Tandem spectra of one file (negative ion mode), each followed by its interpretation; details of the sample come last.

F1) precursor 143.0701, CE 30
41.004 100 C2HO-
43.021 27 C2H3O-
59.016 94
71.014 57 C3H3O2-
79.016 12
97.028 67 C5H5O2-
Result: C7H11O3-; most likely C7H12O3 as [M-H]-. No structure assigned. Confidence 0.95. RT = 2.0 min

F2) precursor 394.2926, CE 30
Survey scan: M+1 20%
74.024 41 C2H4NO2-
104.036 7 C3H6NO3-
132.079 6
289.243 10
320.288 10
320.303 16
332.288 67
346.274 77 C22H36NO2-
364.283 100 C22H38NO3-
394.292 22 precursor
Result: C23H40NO4-; most likely C23H41NO4 as [M-H]-. No structure assigned. Likely class: Carboxylic acids and derivatives. Confidence 0.94. RT = 2.0 min

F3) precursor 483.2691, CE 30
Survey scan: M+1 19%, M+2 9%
152.995 9 C3H6O5P-
227.027 3
245.043 1
255.208 1
255.230 100 C16H31O2-
483.268 50 precursor
Result: Level 3: LPG 16:0 | C22H45O9P | [M-H]-. RT = 2.0 min

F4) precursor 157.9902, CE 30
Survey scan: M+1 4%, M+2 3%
60.016 1
61.991 12
66.045 5
79.956 100
94.030 43 C5H4NO-
157.991 24 precursor
Result: Ion formula C5H4NO3S-; adduct and structure open. Likely class: Pyridines and derivatives. Confidence 0.99. RT = 2.0 min

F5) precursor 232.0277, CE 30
59.014 23 C2H3O2-
61.988 6
79.957 100
80.966 2
94.028 2
108.045 1
156.983 4
157.990 10 C5H4NO3S-
172.005 8 C6H6NO3S-
Result: C8H10NO5S-; most likely C6H7NO3S as [M+CH3COO]-. No structure assigned. Another ion of the same compound would help confirm this. Confidence 0.88. RT = 2.0 min

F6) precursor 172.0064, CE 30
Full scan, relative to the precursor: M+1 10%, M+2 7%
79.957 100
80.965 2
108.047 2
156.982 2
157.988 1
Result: Ion formula C6H6NO3S-; adduct and structure open. Confidence 0.98. RT = 2.1 min

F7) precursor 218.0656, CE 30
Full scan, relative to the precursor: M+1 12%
41.999 30 CNO-
43.019 32 C2H3O-
45.035 79 C2H5O-
56.014 39 C2H2NO-
61.988 100
82.031 28 C4H4NO-
84.009 47 C3H2NO2-
87.008 42 C3H3O3-
100.002 58
112.038 25
Result: Ion formula C8H12NO6-; adduct and structure open. Likely class: Carboxylic acids and derivatives. Confidence 0.96. RT = 2.2 min

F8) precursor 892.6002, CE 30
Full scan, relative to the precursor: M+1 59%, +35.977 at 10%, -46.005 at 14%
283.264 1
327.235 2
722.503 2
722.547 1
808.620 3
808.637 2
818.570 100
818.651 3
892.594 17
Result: Ion formula C50H87NO10P-; adduct and structure open. Likely class: Glycerophospholipids. Confidence 0.91. RT = 2.3 min

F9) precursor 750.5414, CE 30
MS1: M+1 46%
259.241 1
303.231 22 C20H31O2-
331.261 1
446.302 1
464.311 4 C23H47NO6P-
750.541 100 precursor
Result: C43H77NO7P-; most likely C43H78NO7P as [M-H]-. No structure assigned. Likely class: Glycerophospholipids. Confidence 0.98. RT = 2.3 min

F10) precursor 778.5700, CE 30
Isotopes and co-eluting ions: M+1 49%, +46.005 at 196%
301.214 1 C20H29O2-
303.237 1
331.259 15
464.312 1 C23H47NO6P-
494.345 1
766.555 1
776.095 1
778.571 100 precursor
Result: Lipid PE O-40:5 (C45H82NO7P, [M-H]-); chains and positions are not fixed. Confidence 0.94. RT = 2.3 min

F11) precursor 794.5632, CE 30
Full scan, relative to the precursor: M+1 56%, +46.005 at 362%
255.226 2
283.264 1 C18H35O2-
303.236 2 C20H31O2-
331.263 12 C22H35O2-
480.305 1 C23H47NO7P-
730.945 1
742.547 2
744.561 1
753.574 3
794.571 100 precursor
Result: C45H81NO8P-; most likely C45H82NO8P as [M-H]-. No structure assigned. Likely class: Glycerophospholipids. Confidence 0.94. RT = 2.3 min

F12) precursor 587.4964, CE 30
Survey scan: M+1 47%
61.987 3
255.233 100 C16H31O2-
283.261 41 C18H35O2-
303.234 37 C20H31O2-
321.236 4
331.259 91
349.274 11 C22H37O3-
462.237 10
587.497 5 precursor
Result: Ion formula C38H67O4-; adduct and structure open. Confidence 0.98. RT = 2.4 min

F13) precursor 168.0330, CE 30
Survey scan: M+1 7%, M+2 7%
79.958 36
95.951 5
96.960 100 HO4S-
132.872 2
168.031 3
Result: C4H10NO4S-; most likely C4H11NO4S as [M-H]-. No structure assigned. Likely class: Organic sulfuric acids and derivatives. Confidence 1.00. RT = 2.5 min.
Candidates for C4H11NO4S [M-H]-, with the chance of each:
0.18 [2-(dimethylamino)ethoxy]sulfonic acid, CN(C)CCOS(=O)(=O)O
0.07 2-(ethylamino)ethyl hydrogen sulfate, CCNCCOS(=O)(=O)O
0.03 (2-amino-2-methylpropyl) hydrogen sulfate, CC(C)(N)COS(=O)(=O)O
0.72 none of these

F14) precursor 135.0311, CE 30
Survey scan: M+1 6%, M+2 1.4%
64.007 3
65.015 70 C3HN2-
66.011 30
81.015 7
92.026 100 C4H2N3-
99.926 94
108.039 14
133.015 10
135.030 7 precursor
Result: C5H3N4O-; most likely C5H4N4O as [M-H]-. No structure assigned. Likely class: Imidazopyrimidines. Confidence 0.94. RT = 2.7 min.
Candidates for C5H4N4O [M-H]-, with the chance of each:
0.24 Hypoxanthine, Oc1ncnc2nc[nH]c12
0.16 Allopurinol, Oc1ncnc2n[nH]cc12
0.05 2-Hydroxypurine, O=c1ncc2[nH]cnc2[nH]1
0.55 none of these

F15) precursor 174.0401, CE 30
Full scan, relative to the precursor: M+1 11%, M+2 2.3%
41.999 68 CNO-
43.020 81 C2H3O-
45.035 100 C2H5O-
56.014 63 C2H2NO-
72.008 9 C2H2NO2-
74.024 31 C2H4NO2-
81.022 14
84.008 66 C3H2NO2-
87.009 34 C3H3O3-
100.001 41
Result: Ion formula C6H8NO5-; adduct and structure open. Likely class: Carboxylic acids and derivatives. Confidence 1.00. RT = 3.0 min

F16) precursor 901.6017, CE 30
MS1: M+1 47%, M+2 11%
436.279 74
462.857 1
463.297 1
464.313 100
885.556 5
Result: Ion formula C44H91N2O12P2-; adduct and structure open. Another ion of the same compound would help confirm this. Confidence 0.94. RT = 3.0 min

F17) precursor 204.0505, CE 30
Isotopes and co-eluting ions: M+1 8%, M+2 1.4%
41.999 67 CNO-
43.019 38 C2H3O-
45.035 100 C2H5O-
56.014 14 C2H2NO-
72.008 9 C2H2NO2-
82.030 7 C4H4NO-
84.009 13 C3H2NO2-
86.024 22 C3H4NO2-
100.004 11 C3H2NO3-
114.056 17 C5H8NO2-
Result: C7H10NO6-; most likely C7H11NO6 as [M-H]-. No structure assigned. Likely class: Carboxylic acids and derivatives. Confidence 0.98. RT = 3.0 min.
Candidates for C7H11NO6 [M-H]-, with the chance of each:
0.40 2-[(2-ethoxy-2-oxoacetyl)amino]-3-hydroxypropanoic acid, CCOC(=O)C(=O)NC(CO)C(=O)O
0.60 none of these

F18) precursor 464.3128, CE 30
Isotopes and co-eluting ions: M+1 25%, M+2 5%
78.959 2 O3P-
140.011 5 C2H7NO4P-
196.037 14 C5H11NO5P-
267.268 7 C18H35O-
403.259 5 C21H40O5P-
464.313 100 precursor
Result: Ion formula C23H47NO6P-; adduct and structure open. Likely class: Glycerophospholipids. Confidence 1.00. RT = 3.0 min

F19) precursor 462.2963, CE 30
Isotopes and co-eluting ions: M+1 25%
78.959 3 O3P-
140.011 7 C2H7NO4P-
196.037 17 C5H11NO5P-
265.253 8 C18H33O-
401.245 5 C21H38O5P-
462.298 100 precursor
Result: Ion formula C23H45NO6P-; adduct and structure open. Likely class: Glycerophospholipids. Confidence 0.99. RT = 3.0 min

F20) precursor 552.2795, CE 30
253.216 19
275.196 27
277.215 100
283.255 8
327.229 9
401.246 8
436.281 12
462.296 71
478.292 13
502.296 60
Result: Ion formula C24H49ClNNaO7P-; adduct and structure open. Another ion of the same compound would help confirm this. Confidence 0.95. RT = 3.0 min

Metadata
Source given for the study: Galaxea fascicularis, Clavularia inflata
Instrument: ABI Sciex 6600 TripleTOF
Preparation in this study: Frozen holobiont ground, extracted with methanol/acetonitrile/water (2:2:1), dried, reconstituted in acetonitrile/water; HILIC (BEH Amide) LC-MS/MS on TripleTOF 6600, IDA, positive and negative modes.
Run details: time: 72 h; treatment: control (27 °C); method: HILIC, negative mode; material: whole coral holobiont; chromatography: HILIC; ACQUITY UPLC BEH Amide (100 x 2.1mm,1.7um)
Title: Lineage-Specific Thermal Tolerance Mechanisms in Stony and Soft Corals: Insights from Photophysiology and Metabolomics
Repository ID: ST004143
